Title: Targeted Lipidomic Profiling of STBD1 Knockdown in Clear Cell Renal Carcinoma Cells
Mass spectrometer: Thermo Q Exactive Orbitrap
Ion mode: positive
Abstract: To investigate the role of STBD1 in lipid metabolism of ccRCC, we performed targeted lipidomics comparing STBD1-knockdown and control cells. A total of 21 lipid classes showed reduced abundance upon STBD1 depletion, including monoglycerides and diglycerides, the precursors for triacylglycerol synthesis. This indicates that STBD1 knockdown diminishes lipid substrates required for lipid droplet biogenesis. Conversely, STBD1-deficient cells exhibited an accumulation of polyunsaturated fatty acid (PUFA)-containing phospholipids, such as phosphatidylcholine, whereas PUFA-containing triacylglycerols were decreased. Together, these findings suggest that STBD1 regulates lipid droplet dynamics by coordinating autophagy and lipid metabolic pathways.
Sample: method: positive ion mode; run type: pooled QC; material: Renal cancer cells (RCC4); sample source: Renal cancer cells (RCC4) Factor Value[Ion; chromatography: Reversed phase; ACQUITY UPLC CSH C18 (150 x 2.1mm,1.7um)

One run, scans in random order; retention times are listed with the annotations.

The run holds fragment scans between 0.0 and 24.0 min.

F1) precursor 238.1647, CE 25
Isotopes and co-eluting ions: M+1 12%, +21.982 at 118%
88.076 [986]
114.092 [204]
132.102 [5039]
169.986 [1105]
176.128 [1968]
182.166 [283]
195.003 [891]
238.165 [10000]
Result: Likely formula C10H23NO5 ([M+H]+, ion C10H24NO5+). RT = 0.8 min.
Possible structures for C10H23NO5 [M+H]+ (probability): OCCOCCOCCN(CCO)CCO: 12%; OCCOCCNCCOCCOCCO: 9%; not listed: 79%
Fragment ions: 88.076 C4H10NO+; 114.092 C6H12NO+; 132.102 C6H14NO2+; 176.128 C8H18NO3+; 238.165 C10H24NO5+ (precursor)

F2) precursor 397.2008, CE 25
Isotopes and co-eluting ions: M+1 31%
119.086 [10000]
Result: Ion formula C24H29O5+; adduct and structure open. RT = 1.0 min.
Fragment ions: 119.086 C9H11+

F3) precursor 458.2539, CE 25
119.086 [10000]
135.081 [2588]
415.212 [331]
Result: Precursor ion composition C26H36NO6+; no structure assigned. RT = 1.0 min.
Fragment ions: 119.086 C9H11+; 135.081 C9H11O+

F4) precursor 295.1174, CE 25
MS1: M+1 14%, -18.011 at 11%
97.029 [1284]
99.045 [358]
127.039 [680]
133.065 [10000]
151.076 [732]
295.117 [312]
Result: Level 3: related to the [M+H-H2O]+ ion of 1-O-trans-cinnamoyl-beta-D-glucopyranose, O=C(C=Cc1ccccc1)OC1OC(CO)C(O)C(O)C1O, with +H2 (+2.0157 Da). Ion formula C15H19O6+. The scaffold is a hypothesis. RT = 1.0 min.
Fragment ions: 97.029 C5H5O2+; 99.045 C5H7O2+; 127.039 C6H7O3+; 133.065 C9H9O+; 151.076 C9H11O2+; 295.117 C15H19O6+ (precursor)

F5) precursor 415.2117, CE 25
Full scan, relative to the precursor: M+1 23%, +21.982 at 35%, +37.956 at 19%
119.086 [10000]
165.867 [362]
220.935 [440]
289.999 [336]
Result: Ion formula C24H31O6+; adduct and structure open. RT = 0.3 min.
Possible structures (probability): Schizandrin, COc1cc2c(c(OC)c1OC)-c1c(cc(OC)c(OC)c1OC)CC(C)(O)C(C)C2 as [M+H-H2O]+: 30%; Dimethyldibenzylidene sorbitol, Cc1ccc(C2OC3COC(c4ccc(C)c(C)c4)OC3C(C(O)CO)O2)cc1C as [M+H]+: 6%; CCc1ccc(C2OC3COC(c4ccc(CC)cc4)OC3C(C(O)CO)O2)cc1 as [M+H]+: 3%; not listed: 61%
Fragment ions: 119.086 C9H11+

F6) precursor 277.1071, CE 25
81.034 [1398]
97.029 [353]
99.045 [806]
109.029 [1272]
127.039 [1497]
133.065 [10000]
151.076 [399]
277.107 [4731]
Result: Ion formula C15H17O5+; adduct and structure open. RT = 1.0 min.
Fragment ions: 81.034 C5H5O+; 99.045 C5H7O2+; 109.029 C6H5O2+; 127.039 C6H7O3+; 133.065 C9H9O+; 277.107 C15H17O5+ (precursor)

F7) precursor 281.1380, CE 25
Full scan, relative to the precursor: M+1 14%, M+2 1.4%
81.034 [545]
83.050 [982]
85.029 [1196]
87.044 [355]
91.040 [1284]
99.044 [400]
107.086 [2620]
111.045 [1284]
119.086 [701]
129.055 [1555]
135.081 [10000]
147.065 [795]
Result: Ion formula C15H21O5+; adduct and structure open. RT = 1.0 min.
Possible structures for C15H22O6 [M+H-H2O]+ (probability): Cc1ccc(C2OC(CO)C(O)C(C(O)CO)O2)cc1C: 10%; Cc1ccc(C2OCC(O)C(C(O)C(O)CO)O2)cc1C: 5%; not listed: 85%
Fragment ions: 81.034 C5H5O+; 83.050 C5H7O+; 85.029 C4H5O2+; 91.040 C3H7O3+; 99.044 C5H7O2+; 107.086 C8H11+; 111.045 C6H7O2+; 119.086 C9H11+; 129.055 C6H9O3+; 135.081 C9H11O+; 147.065 C6H11O4+

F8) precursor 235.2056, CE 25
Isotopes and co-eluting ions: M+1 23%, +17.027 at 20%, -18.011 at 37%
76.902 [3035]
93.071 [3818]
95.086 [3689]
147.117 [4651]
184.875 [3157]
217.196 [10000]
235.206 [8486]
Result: Ion formula C16H27O+; adduct and structure open. RT = 0.4 min.
Fragment ions: 93.071 C7H9+; 95.086 C7H11+; 147.117 C11H15+; 217.196 C16H25+; 235.206 C16H27O+ (precursor)

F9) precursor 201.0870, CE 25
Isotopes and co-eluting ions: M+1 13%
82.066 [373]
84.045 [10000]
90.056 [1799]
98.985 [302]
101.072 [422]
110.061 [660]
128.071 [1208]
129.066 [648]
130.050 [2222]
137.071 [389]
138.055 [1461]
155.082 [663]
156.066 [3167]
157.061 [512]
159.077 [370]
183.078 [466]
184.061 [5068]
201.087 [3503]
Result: Ion formula C8H13N2O4+; adduct and structure open. Likely class: Carboxylic acids and derivatives. RT = 0.8 min.
Fragment ions: 84.045 C4H6NO+; 90.056 C3H8NO2+; 101.072 C4H9N2O+; 110.061 C6H8NO+; 128.071 C6H10NO2+; 129.066 C5H9N2O2+; 130.050 C5H8NO3+; 138.055 C7H8NO2+; 155.082 C7H11N2O2+; 156.066 C7H10NO3+; 157.061 C6H9N2O3+; 183.078 C8H11N2O3+; 184.061 C8H10NO4+; 201.087 C8H13N2O4+ (precursor)

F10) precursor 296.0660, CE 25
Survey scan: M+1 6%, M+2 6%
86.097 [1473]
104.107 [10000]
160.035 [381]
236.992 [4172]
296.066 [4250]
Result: Best structure, with high confidence: Glycero-3-phosphocholine, C[N+](C)(C)CCOP(=O)([O-])OCC(O)CO (C8H20NO6P, [M+K]+). Likely class: Glycerophospholipids. RT = 0.8 min.
Possible structures for C8H20NO6P [M+K]+ (probability): Glycero-3-phosphocholine, C[N+](C)(C)CCOP(=O)([O-])OCC(O)CO: 95%; not listed: 5%
Fragment ions: 86.097 C5H12N+; 104.107 C5H14NO+ choline; 296.066 C8H20KNO6P+ (precursor)

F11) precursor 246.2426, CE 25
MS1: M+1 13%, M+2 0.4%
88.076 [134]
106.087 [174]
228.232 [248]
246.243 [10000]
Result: Ion formula C14H32NO2+; adduct and structure open. RT = 0.9 min.
Fragment ions: 228.232 C14H30NO+; 246.243 C14H32NO2+ (precursor)

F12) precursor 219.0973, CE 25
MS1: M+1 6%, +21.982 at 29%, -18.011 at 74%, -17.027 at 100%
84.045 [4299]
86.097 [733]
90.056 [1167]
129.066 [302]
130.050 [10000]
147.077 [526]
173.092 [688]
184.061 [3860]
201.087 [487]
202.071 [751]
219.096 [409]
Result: Likely formula C8H14N2O5 ([M+H]+, ion C8H15N2O5+). Likely class: Carboxylic acids and derivatives. RT = 0.8 min.
Possible structures for C8H14N2O5 [M+H]+ (probability): N-lactoylglutamine, CC(O)C(=O)NC(CCC(N)=O)C(=O)O: 49%; not listed: 51%
Fragment ions: 84.045 C4H6NO+; 86.097 C5H12N+; 90.056 C3H8NO2+; 130.050 C5H8NO3+; 147.077 C5H11N2O3+; 173.092 C7H13N2O3+; 184.061 C8H10NO4+; 201.087 C8H13N2O4+; 202.071 C8H12NO5+; 219.096 C8H15N2O5+ (precursor)

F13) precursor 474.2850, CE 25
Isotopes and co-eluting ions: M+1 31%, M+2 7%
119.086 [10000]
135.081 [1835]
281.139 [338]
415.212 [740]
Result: Ion formula C27H40NO6+; adduct and structure open. RT = 0.9 min.
Fragment ions: 119.086 C9H11+; 135.081 C9H11O+

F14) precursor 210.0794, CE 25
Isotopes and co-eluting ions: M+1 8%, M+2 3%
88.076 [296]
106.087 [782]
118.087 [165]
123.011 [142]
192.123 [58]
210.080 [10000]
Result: Ion formula probably C7H16NO4S+. RT = 0.7 min.
Fragment ions: 88.076 C4H10NO+; 106.087 C4H12NO2+; 118.087 C5H12NO2+; 123.011 C3H7O3S+; 210.080 C7H16NO4S+ (precursor)

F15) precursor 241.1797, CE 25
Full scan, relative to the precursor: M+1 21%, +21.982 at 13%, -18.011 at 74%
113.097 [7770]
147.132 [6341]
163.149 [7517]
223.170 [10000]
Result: Ion formula C14H25O3+; adduct and structure open. RT = 0.7 min.
Fragment ions: 113.097 C7H13O+; 163.149 C12H19+; 223.170 C14H23O2+

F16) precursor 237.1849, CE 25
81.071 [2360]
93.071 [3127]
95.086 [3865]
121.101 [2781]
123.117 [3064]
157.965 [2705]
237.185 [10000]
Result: Ion formula C15H25O2+; adduct and structure open. RT = 0.3 min.
Possible structures for C15H24O2 [M+H]+ (probability): Latia luciferin, CC(=COC=O)CCC1=C(C)CCCC1(C)C: 39%; CCOC(=O)C(C)=CC1C(C)=CCCC1(C)C: 9%; ethyl (E)-4-(2,6,6-trimethylcyclohexen-1-yl)but-2-enoate, CCOC(=O)C=CCC1=C(C)CCCC1(C)C: 4%; not listed: 48%
Fragment ions: 81.071 C6H9+; 93.071 C7H9+; 95.086 C7H11+; 121.101 C9H13+; 123.117 C9H15+; 237.185 C15H25O2+ (precursor)

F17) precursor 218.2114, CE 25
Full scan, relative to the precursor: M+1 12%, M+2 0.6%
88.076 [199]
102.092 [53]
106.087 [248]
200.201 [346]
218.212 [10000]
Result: Ion formula C12H28NO2+; adduct and structure open. RT = 0.8 min.
Fragment ions: 200.201 C12H26NO+; 218.212 C12H28NO2+ (precursor)

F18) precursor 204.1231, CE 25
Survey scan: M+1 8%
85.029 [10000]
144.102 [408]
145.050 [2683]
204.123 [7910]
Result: Ion formula C9H18NO4+; adduct and structure open. Likely class: Carboxylic acids and derivatives. RT = 0.8 min.
Fragment ions: 85.029 C4H5O2+; 144.102 C7H14NO2+; 145.050 C6H9O4+; 204.123 C9H18NO4+ (precursor)

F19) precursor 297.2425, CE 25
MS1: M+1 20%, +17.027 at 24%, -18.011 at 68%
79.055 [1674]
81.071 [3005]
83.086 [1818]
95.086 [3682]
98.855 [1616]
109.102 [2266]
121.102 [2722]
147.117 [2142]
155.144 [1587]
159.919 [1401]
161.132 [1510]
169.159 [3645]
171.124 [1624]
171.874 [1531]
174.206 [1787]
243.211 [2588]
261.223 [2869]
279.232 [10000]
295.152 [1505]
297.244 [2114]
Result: Ion formula C18H33O3+; adduct and structure open. RT = 0.1 min.
Fragment ions: 79.055 C6H7+; 81.071 C6H9+; 83.086 C6H11+; 95.086 C7H11+; 109.102 C8H13+; 121.102 C9H13+; 147.117 C11H15+; 155.144 C10H19O+; 161.132 C12H17+; 169.159 C11H21O+; 261.223 C18H29O+; 279.232 C18H31O2+; 297.244 C18H33O3+ (precursor)

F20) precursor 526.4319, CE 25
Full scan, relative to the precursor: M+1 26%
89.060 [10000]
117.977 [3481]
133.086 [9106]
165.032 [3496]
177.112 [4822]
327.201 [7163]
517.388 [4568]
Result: Likely formula C27H56O8 ([M+NH4]+, ion C27H60NO8+). Likely class: Organooxygen compounds. RT = 0.6 min.
Possible structures for C27H56O8 [M+NH4]+ (probability): CCCCCCCCCCCCCOCCOCCOCCOCCOCCOCCOCCO: 19%; CCCCCCCCCCCC(C)OCCOCCOCCOCCOCCOCCOCCO (in silico): 10%; not listed: 71%

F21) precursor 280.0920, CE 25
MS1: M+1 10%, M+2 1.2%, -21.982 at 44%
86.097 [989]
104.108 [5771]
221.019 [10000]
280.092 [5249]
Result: Best structure, with high confidence: Glycero-3-phosphocholine, C[N+](C)(C)CCOP(=O)([O-])OCC(O)CO (C8H20NO6P, [M+Na]+). Likely class: Glycerophospholipids. RT = 0.8 min.
Possible structures for C8H20NO6P [M+Na]+ (probability): Glycero-3-phosphocholine, C[N+](C)(C)CCOP(=O)([O-])OCC(O)CO: 98%; not listed: 2%
Fragment ions: 86.097 C5H12N+; 104.108 C5H14NO+ choline; 221.019 C5H11NaO6P+ from *CCOP(=O)([O-])OCC(O)CO; 280.092 C8H20NNaO6P+ (precursor)

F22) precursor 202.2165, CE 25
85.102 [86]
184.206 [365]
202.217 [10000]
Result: Ion formula C12H28NO+; adduct and structure open. RT = 1.0 min.
Fragment ions: 85.102 C6H13+; 184.206 C12H26N+; 202.217 C12H28NO+ (precursor)

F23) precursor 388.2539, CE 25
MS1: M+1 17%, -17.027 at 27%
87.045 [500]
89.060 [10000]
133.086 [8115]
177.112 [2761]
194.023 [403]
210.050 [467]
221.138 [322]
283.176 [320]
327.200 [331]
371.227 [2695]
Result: Best structure, with high confidence: Octaethylene glycol, OCCOCCOCCOCCOCCOCCOCCOCCO (C16H34O9, [M+NH4]+). Likely class: Organooxygen compounds. RT = 0.8 min.
Possible structures for C16H34O9 [M+NH4]+ (probability): Octaethylene glycol, OCCOCCOCCOCCOCCOCCOCCOCCO: 90%; not listed: 10%
Fragment ions: 87.045 C4H7O2+; 89.060 C4H9O2+ from *CCOCCO; 133.086 C6H13O3+ from *CCOCCOCCO; 177.112 C8H17O4+ from *CCOCCOCCOCCO
